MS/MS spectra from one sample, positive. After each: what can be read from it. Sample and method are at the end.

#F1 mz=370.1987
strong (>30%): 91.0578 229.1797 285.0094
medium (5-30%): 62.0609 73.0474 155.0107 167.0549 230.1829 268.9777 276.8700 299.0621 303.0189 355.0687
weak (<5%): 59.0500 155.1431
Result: Fragments are those of a lysophosphatidylethanolamine. Mass fits LPE 10:0, C15H32NO7P, as [M+H]+. The spectrum gives chain length, not branching or attachment site. Retention time: 283 s.
Peaks: 229.1797: C13H25O3+ (loss of C2H8NO4P) | 155.1431: C10H19O+ | 155.0107: C3H8O5P+ | 62.0609: C2H8NO+ | 59.0500: C3H7O+

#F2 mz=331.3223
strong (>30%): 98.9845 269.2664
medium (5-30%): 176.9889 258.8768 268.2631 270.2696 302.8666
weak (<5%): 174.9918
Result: Unknown. Retention time: 309 s.

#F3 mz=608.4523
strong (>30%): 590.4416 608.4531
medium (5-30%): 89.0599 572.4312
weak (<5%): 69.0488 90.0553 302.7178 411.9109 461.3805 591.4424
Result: Ion formula probably C35H62NO7+. (p = 0.72). Retention time: 372 s.
Ranked candidates for C35H61NO7 [M+H]+: Burnettramic acid A aglycone, CC(CCCCCCCC=CCC(O)CCCC(O)CCCCCCCO)CC(C)C(O)=C1C(=O)C2CC(O)CN2C1=O: 0.12 | something else: 0.88
Peaks: 608.4531: C35H62NO7+ (precursor) | 590.4416: C35H60NO6+ (loss of H2O) | 572.4312: C35H58NO5+ (loss of 2 H2O) | 461.3805: C33H49O+ (loss of C2H13NO6) | 90.0553: C3H8NO2+

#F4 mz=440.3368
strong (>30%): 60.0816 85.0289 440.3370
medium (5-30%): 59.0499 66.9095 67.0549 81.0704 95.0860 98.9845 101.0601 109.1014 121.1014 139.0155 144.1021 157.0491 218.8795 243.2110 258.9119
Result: acylcarnitine; CAR 18:2;O; C25H45NO5; [M+H]+. Retention time: 409 s.
Peaks: 440.3370: C25H46NO5+ (precursor) | 157.0491: C7H9O4+ | 144.1021: C7H14NO2+ | 121.1014: C9H13+ | 109.1014: C8H13+ | 101.0601: C5H9O2+ | 95.0860: C7H11+ | 85.0289: C4H5O2+ | 81.0704: C6H9+ | 67.0549: C5H7+ | 60.0816: C3H10N+ | 59.0499: C3H7O+

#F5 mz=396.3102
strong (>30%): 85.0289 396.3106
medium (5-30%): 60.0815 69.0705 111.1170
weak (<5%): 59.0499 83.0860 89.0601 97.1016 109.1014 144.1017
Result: Composition C23H42NO4+; not identified further. Class: Fatty Acyls. (p = 1.00). Retention time: 636 s.
Peaks: 396.3106: C23H42NO4+ (precursor) | 144.1017: C7H14NO2+ | 111.1170: C8H15+ | 85.0289: C4H5O2+ | 83.0860: C6H11+ | 69.0705: C5H9+ | 60.0815: C3H10N+

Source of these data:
Sample origin: Bathymodiolus childressi
Mass spectrometer: Q Exactive
Preparation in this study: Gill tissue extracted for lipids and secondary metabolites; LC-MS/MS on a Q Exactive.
Material: gill tissue
Title: Bathymodiolus comp
Keywords: metabolomics
